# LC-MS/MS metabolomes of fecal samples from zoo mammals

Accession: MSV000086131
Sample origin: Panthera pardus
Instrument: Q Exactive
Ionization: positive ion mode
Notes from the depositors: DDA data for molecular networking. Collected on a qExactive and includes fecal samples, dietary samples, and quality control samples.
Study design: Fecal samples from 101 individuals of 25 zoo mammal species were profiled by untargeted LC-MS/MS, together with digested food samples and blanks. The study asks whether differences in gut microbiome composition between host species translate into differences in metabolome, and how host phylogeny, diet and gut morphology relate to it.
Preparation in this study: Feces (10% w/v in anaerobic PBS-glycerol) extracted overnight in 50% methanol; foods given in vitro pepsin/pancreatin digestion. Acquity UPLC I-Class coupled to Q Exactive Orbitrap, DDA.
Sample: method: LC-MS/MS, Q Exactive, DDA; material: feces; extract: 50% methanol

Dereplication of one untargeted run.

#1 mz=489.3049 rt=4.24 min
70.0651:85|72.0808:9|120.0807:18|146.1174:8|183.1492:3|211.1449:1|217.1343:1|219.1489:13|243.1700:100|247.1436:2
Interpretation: Composition C26H41N4O5+; not identified further.
Peak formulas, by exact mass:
- 243.1700 C12H23N2O3+
- 219.1489 C13H19N2O+
- 146.1174 C7H16NO2+
- 120.0807 C8H10N+
- 72.0808 C4H10N+
- 70.0651 C4H8N+

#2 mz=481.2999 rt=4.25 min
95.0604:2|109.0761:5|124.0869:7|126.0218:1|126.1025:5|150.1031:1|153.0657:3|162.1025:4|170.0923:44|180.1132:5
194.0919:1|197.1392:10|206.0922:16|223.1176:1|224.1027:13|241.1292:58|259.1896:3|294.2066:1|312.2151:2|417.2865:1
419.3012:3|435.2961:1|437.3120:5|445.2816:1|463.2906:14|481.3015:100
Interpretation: Likely formula C24H40N4O6 ([M+H]+, ion C24H41N4O6+).
Chance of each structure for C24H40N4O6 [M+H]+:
- Cn1cncc1CC(NC(=O)CCNC(=O)CCCCCCCCCCCCC(=O)O)C(=O)O (in silico), p=25%
- other, p=75%
Peak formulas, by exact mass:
- 481.3015 C24H41N4O6+ (precursor)
- 463.2906 C24H39N4O5+ (loss of H2O)
- 437.3120 C23H41N4O4+ (loss of CO2)
- 419.3012 C23H39N4O3+ (loss of CH2O3)
- 259.1896 C14H27O4+
- 241.1292 C10H17N4O3+
- 224.1027 C10H14N3O3+
- 206.0922 C10H12N3O2+
- 197.1392 C9H17N4O+
- 180.1132 C9H14N3O+
- 170.0923 C7H12N3O2+
- 162.1025 C9H12N3+
- 153.0657 C7H9N2O2+
- 126.1025 C6H12N3+
- 124.0869 C6H10N3+
- 109.0761 C6H9N2+

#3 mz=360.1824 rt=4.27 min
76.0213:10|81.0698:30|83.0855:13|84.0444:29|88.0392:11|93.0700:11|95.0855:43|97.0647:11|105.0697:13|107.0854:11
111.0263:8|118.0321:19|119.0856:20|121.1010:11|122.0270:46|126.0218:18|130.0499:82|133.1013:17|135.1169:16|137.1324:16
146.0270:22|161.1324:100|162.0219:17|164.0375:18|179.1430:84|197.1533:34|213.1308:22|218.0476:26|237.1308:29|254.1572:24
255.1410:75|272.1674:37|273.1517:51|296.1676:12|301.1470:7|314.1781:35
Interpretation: Likely formula C17H29NO5S ([M+H]+, ion C17H30NO5S+). Class: Carboxylic acids and derivatives.
Peak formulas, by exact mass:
- 314.1781 C16H28NO3S+ (loss of CH2O2)
- 301.1470 C15H25O4S+ (loss of C2H5NO)
- 296.1676 C16H26NO2S+ (loss of CH2O2 + H2O)
- 273.1517 C14H25O3S+ (loss of C3H5NO2)
- 272.1674 C14H26NO2S+ (loss of C3H4O3)
- 255.1410 C14H23O2S+
- 254.1572 C14H24NOS+
- 237.1308 C14H21OS+
- 218.0476 C8H12NO4S+
- 213.1308 C12H21OS+
- 197.1533 C12H21O2+
- 179.1430 C12H19O+
- 164.0375 C5H10NO3S+
- 162.0219 C5H8NO3S+
- 161.1324 C12H17+
- 146.0270 C5H8NO2S+
- 137.1324 C10H17+
- 135.1169 C10H15+
- 133.1013 C10H13+
- 130.0499 C5H8NO3+
- 126.0218 C2H8NO3S+
- 122.0270 C3H8NO2S+
- 121.1010 C9H13+
- 119.0856 C9H11+
- 118.0321 C4H8NOS+
- 111.0263 C6H7S+
- 107.0854 C8H11+
- 105.0697 C8H9+
- 97.0647 C6H9O+
- 95.0855 C7H11+
- 93.0700 C7H9+
- 88.0392 C3H6NO2+
- 84.0444 C4H6NO+
- 83.0855 C6H11+
- 81.0698 C6H9+
- 76.0213 C2H6NS+

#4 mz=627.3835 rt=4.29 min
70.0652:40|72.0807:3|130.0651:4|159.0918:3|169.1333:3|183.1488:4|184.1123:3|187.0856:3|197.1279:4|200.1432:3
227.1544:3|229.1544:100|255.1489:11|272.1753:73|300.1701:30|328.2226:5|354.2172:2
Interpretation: Composition C33H51N6O6+; not identified further.
Peak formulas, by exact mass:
- 328.2226 C16H30N3O4+
- 300.1701 C17H22N3O2+
- 272.1753 C16H22N3O+
- 255.1489 C16H19N2O+
- 229.1544 C11H21N2O3+
- 70.0652 C4H8N+

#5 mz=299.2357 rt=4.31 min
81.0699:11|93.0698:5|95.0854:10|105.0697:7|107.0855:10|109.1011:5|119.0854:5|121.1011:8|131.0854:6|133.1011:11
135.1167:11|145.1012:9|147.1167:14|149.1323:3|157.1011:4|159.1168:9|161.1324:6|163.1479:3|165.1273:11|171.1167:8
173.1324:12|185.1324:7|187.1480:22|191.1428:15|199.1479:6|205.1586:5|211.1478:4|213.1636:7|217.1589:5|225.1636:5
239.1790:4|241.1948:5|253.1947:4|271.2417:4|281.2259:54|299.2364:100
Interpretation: Composition C21H31O+; not identified further.
Peak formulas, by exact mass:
- 299.2364 C21H31O+ (precursor)
- 281.2259 C21H29+ (loss of H2O)
- 271.2417 C20H31+ (loss of CO)
- 253.1947 C19H25+ (loss of C2H6O)
- 241.1948 C18H25+ (loss of C3H6O)
- 239.1790 C18H23+ (loss of C3H8O)
- 225.1636 C17H21+ (loss of C4H10O)
- 217.1589 C15H21O+ (loss of C6H10)
- 213.1636 C16H21+ (loss of C5H10O)
- 211.1478 C16H19+ (loss of C5H12O)
- 205.1586 C14H21O+ (loss of C7H10)
- 199.1479 C15H19+
- 191.1428 C13H19O+
- 187.1480 C14H19+
- 185.1324 C14H17+
- 173.1324 C13H17+
- 171.1167 C13H15+
- 165.1273 C11H17O+
- 163.1479 C12H19+
- 161.1324 C12H17+
- 159.1168 C12H15+
- 157.1011 C12H13+
- 149.1323 C11H17+
- 147.1167 C11H15+
- 145.1012 C11H13+
- 135.1167 C10H15+
- 133.1011 C10H13+
- 131.0854 C10H11+
- 121.1011 C9H13+
- 119.0854 C9H11+
- 109.1011 C8H13+
- 107.0855 C8H11+
- 105.0697 C8H9+
- 95.0854 C7H11+
- 93.0698 C7H9+
- 81.0699 C6H9+

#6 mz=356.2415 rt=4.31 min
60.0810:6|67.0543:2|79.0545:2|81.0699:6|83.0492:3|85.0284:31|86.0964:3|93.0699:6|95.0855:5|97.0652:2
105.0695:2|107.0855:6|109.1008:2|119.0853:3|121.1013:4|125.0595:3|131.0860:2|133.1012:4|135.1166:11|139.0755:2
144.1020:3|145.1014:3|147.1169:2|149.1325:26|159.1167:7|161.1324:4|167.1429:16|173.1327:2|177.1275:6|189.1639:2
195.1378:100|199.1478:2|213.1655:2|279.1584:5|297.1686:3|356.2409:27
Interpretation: Composition C19H34NO5+; not identified further.
Peak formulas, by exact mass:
- 356.2409 C19H34NO5+ (precursor)
- 279.1584 C16H23O4+ (loss of C3H11NO)
- 195.1378 C12H19O2+
- 177.1275 C12H17O+
- 167.1429 C11H19O+
- 159.1167 C12H15+
- 149.1325 C11H17+
- 135.1166 C10H15+
- 121.1013 C9H13+
- 107.0855 C8H11+
- 95.0855 C7H11+
- 93.0699 C7H9+
- 85.0284 C4H5O2+
- 81.0699 C6H9+
- 60.0810 C3H10N+

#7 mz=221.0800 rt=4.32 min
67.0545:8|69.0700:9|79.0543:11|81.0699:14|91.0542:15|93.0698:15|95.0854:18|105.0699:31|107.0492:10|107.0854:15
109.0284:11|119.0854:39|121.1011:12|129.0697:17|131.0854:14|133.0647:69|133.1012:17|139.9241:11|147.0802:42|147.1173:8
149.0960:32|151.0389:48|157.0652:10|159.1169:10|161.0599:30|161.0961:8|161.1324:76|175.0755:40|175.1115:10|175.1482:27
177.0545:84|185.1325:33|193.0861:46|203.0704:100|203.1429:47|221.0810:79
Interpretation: Composition C12H13O4+; not identified further.
Chance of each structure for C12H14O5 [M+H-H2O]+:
- O=C(O)C=Cc1ccc(CCCCC(=O)O)o1 (in silico), p=12%
- other, p=88%
Peak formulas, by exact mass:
- 221.0810 C12H13O4+ (precursor)
- 203.0704 C12H11O3+ (loss of H2O)
- 193.0861 C11H13O3+ (loss of CO)
- 177.0545 C10H9O3+ (loss of C2H4O)
- 175.0755 C11H11O2+ (loss of CH2O2)
- 161.0599 C10H9O2+ (loss of C2H4O2)
- 157.0652 C11H9O+ (loss of CH2O2 + H2O)
- 151.0389 C8H7O3+ (loss of C4H6O)
- 149.0960 C10H13O+ (loss of C2O3)
- 147.0802 C10H11O+ (loss of C2H2O3)
- 133.1012 C10H13+ (loss of C2O4)
- 133.0647 C9H9O+ (loss of C3H4O3)
- 131.0854 C10H11+ (loss of C2H2O4)
- 129.0697 C10H9+ (loss of C2H4O4)
- 121.1011 C9H13+ (loss of C3O4)
- 119.0854 C9H11+
- 109.0284 C6H5O2+
- 107.0854 C8H11+
- 107.0492 C7H7O+
- 105.0699 C8H9+
- 93.0698 C7H9+
- 91.0542 C7H7+
- 81.0699 C6H9+
- 79.0543 C6H7+
- 69.0700 C5H9+
- 67.0545 C5H7+

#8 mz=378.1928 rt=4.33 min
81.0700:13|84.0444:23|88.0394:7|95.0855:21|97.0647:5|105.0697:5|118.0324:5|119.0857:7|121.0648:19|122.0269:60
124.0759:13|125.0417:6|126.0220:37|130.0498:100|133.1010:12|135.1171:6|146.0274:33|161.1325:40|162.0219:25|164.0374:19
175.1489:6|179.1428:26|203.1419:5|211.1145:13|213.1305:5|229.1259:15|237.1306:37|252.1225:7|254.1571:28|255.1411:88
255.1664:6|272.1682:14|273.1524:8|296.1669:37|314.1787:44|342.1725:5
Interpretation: Likely formula C17H31NO6S ([M+H]+, ion C17H32NO6S+). Class: Carboxylic acids and derivatives.
Chance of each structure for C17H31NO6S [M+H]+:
- CC(=O)NC(CSC(CCCCCCCC(C)O)CC(=O)O)C(=O)O (in silico), p=13%
- CC(=O)NC(CSC(CO)CCCCCCCCCC(=O)O)C(=O)O, p=9%
- other, p=78%
Peak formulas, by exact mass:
- 342.1725 C17H28NO4S+ (loss of 2 H2O)
- 314.1787 C16H28NO3S+ (loss of CH2O2 + H2O)
- 296.1669 C16H26NO2S+ (loss of CH6O4)
- 273.1524 C14H25O3S+
- 272.1682 C14H26NO2S+
- 255.1411 C14H23O2S+
- 254.1571 C14H24NOS+
- 237.1306 C14H21OS+
- 229.1259 C12H21O2S+
- 213.1305 C12H21OS+
- 211.1145 C12H19OS+
- 179.1428 C12H19O+
- 175.1489 C13H19+
- 164.0374 C5H10NO3S+
- 162.0219 C5H8NO3S+
- 161.1325 C12H17+
- 146.0274 C5H8NO2S+
- 135.1171 C10H15+
- 133.1010 C10H13+
- 130.0498 C5H8NO3+
- 126.0220 C2H8NO3S+
- 125.0417 C7H9S+
- 124.0759 C7H10NO+
- 122.0269 C3H8NO2S+
- 121.0648 C8H9O+
- 119.0857 C9H11+
- 118.0324 C4H8NOS+
- 105.0697 C8H9+
- 97.0647 C6H9O+
- 95.0855 C7H11+
- 88.0394 C3H6NO2+
- 84.0444 C4H6NO+
- 81.0700 C6H9+
